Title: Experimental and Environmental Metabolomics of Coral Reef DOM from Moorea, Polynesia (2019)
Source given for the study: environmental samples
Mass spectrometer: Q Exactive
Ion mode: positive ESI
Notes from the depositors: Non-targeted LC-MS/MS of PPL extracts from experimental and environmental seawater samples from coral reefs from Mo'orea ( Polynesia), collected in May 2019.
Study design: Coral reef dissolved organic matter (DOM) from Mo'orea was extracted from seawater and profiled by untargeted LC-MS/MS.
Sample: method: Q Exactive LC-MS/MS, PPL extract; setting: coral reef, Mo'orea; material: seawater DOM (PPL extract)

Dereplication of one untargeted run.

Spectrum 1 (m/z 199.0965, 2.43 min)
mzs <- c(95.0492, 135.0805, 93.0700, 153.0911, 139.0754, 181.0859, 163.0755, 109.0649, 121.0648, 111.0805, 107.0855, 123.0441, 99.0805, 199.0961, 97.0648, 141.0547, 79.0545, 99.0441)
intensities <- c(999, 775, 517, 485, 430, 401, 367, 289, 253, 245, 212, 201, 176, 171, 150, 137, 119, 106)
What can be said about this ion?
The ion is C10H15O4+.

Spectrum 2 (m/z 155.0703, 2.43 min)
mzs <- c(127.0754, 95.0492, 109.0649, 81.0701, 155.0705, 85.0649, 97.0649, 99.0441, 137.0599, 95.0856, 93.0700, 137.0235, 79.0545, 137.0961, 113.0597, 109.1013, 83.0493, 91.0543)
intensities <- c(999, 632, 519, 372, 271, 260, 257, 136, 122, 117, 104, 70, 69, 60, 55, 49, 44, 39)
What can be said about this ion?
The ion is C8H11O3+.

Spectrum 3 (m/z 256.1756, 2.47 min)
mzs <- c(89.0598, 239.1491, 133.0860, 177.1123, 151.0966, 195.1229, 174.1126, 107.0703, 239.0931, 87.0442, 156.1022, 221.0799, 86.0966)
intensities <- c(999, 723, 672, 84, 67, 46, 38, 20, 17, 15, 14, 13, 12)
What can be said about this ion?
Fragments: 239.1491 C10H23O6+, 177.1123 C8H17O4+, 151.0966 C6H15O4+, 89.0598 C4H9O2+. C10H22O6, seen as [M+NH4]+; assigned to pentaethylene glycol, OCCOCCOCCOCCOCCO.
Candidates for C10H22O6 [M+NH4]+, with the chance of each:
pentaethylene glycol, OCCOCCOCCOCCOCCO, p=0.91
none of these, p=0.09

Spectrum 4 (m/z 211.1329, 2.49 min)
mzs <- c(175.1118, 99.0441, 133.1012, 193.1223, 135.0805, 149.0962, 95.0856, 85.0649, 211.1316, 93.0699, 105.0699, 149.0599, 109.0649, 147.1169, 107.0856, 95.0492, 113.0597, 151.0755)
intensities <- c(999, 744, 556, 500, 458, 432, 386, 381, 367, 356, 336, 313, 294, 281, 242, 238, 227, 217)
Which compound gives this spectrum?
The ion is C12H19O3+.

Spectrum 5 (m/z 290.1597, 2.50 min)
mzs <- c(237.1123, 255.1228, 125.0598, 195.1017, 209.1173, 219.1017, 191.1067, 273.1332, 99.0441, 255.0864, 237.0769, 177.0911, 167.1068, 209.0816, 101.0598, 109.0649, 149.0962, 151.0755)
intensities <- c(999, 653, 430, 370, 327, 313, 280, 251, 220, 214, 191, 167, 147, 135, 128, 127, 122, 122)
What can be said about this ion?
Likely formula C13H20O6 ([M+NH4]+, ion C13H24NO6+).

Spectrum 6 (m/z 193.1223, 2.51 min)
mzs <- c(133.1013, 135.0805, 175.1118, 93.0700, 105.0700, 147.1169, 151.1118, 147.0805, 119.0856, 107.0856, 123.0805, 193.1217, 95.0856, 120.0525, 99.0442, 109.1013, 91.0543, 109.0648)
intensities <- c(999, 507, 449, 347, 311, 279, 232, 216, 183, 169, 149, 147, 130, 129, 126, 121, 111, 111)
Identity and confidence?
The ion is C12H17O2+.

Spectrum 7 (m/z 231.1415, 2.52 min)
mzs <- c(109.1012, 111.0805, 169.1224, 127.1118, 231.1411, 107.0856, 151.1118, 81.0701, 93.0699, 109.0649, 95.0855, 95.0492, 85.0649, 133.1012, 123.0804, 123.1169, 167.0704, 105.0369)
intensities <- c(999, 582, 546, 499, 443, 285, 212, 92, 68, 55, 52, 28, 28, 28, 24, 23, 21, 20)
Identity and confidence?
The ion is C12H23O2S+.

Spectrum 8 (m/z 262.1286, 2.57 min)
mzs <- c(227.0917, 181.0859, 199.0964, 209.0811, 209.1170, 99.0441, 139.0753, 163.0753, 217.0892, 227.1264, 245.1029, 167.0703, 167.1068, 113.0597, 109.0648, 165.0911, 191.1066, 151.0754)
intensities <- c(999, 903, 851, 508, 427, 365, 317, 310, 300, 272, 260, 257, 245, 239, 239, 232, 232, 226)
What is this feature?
The ion is C11H20NO6+.

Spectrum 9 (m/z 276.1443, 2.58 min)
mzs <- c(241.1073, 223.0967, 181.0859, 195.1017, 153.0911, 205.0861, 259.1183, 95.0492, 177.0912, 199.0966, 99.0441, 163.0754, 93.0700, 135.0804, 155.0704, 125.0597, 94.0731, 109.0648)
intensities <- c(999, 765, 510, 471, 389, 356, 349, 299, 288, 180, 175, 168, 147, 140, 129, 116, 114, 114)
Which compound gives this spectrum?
The ion is C12H22NO6+.

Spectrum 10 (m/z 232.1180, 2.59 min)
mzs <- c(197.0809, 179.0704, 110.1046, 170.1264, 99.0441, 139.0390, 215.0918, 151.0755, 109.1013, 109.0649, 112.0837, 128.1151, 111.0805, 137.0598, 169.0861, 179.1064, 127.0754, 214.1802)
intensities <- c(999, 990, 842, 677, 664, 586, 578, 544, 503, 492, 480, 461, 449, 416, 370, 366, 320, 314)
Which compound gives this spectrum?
Fragments: 197.0809 C10H13O4+, 179.0704 C10H11O3+. Likely formula C10H14O5 ([M+NH4]+, ion C10H18NO5+).

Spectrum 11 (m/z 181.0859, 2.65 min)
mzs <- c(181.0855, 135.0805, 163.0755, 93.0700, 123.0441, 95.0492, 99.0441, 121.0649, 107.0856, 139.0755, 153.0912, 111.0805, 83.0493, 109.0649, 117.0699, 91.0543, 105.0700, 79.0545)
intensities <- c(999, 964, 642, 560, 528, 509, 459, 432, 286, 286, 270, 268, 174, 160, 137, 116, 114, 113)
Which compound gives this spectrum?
The ion is C10H13O3+. May be an in-source fragment of 9.

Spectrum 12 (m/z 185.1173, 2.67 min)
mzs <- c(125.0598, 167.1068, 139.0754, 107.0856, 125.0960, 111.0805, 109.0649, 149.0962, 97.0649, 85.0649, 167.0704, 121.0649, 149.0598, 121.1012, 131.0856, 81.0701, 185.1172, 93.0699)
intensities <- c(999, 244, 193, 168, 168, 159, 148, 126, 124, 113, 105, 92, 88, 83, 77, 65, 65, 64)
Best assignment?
Likely formula C10H16O3 ([M+H]+, ion C10H17O3+).

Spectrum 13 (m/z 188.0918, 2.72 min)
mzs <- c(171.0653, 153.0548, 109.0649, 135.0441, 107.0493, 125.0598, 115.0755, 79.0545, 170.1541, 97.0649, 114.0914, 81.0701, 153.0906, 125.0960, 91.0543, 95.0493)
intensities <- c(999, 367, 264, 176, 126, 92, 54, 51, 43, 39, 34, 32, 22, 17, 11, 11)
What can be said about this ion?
Peaks explained: 171.0653 C8H11O4+, 153.0548 C8H9O3+. Likely formula C8H10O4 ([M+NH4]+, ion C8H14NO4+).

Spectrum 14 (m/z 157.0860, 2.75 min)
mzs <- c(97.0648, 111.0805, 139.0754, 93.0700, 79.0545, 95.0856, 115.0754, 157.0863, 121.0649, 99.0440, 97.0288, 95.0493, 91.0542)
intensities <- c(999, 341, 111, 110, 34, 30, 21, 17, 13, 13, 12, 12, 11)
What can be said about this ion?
The ion is C8H13O3+.

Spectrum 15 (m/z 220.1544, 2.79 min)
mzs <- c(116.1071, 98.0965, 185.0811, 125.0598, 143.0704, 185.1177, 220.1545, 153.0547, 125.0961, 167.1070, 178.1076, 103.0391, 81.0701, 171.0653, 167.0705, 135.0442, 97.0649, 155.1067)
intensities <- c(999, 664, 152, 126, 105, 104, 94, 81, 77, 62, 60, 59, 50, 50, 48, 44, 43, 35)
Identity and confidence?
Fragments: 185.1177 C10H17O3+, 143.0704 C7H11O3+, 125.0598 C7H9O2+. The ion is C10H22NO4+.

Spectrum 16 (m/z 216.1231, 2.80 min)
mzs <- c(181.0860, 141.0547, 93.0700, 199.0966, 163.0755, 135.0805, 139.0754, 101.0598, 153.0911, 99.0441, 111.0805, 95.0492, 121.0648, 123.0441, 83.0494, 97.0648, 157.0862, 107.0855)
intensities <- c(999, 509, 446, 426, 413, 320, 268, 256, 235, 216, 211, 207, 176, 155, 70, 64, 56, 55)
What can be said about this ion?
Fragment formulas: 199.0966 C10H15O4+, 181.0860 C10H13O3+, 141.0547 C7H9O3+, 93.0700 C7H9+. Likely formula C10H14O4 ([M+NH4]+, ion C10H18NO4+).

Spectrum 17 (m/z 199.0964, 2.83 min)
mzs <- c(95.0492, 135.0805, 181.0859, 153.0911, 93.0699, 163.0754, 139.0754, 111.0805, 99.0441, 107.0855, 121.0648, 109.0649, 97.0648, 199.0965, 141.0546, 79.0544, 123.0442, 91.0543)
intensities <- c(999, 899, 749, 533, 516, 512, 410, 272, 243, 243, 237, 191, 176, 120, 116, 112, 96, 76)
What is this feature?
Fragments: 181.0859 C10H13O3+, 153.0911 C9H13O2+, 95.0492 C6H7O+, 93.0699 C7H9+. The ion is C10H15O4+. May be an in-source fragment of 16.

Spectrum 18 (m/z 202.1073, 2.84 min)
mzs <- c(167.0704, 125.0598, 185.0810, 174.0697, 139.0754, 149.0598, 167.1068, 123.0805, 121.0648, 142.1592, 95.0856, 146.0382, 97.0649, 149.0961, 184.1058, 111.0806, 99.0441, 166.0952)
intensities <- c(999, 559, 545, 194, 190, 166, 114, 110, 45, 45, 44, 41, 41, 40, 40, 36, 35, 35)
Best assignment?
The ion is C9H16NO4+.

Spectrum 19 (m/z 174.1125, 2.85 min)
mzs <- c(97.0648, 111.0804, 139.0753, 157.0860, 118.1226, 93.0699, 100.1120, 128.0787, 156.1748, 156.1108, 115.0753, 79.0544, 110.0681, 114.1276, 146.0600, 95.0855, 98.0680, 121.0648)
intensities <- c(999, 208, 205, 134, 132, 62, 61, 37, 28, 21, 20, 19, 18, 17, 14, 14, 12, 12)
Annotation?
Likely formula C8H12O3 ([M+NH4]+, ion C8H16NO3+).

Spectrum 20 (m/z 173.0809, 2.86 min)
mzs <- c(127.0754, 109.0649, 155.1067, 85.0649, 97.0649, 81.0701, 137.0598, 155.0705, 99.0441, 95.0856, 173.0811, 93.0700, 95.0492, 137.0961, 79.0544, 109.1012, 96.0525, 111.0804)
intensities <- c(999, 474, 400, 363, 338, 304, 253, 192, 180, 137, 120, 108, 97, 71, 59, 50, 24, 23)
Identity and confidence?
Assigned ions: 127.0754 C7H11O2+, 109.0649 C7H9O+, 85.0649 C5H9O+. The ion is C8H13O4+.
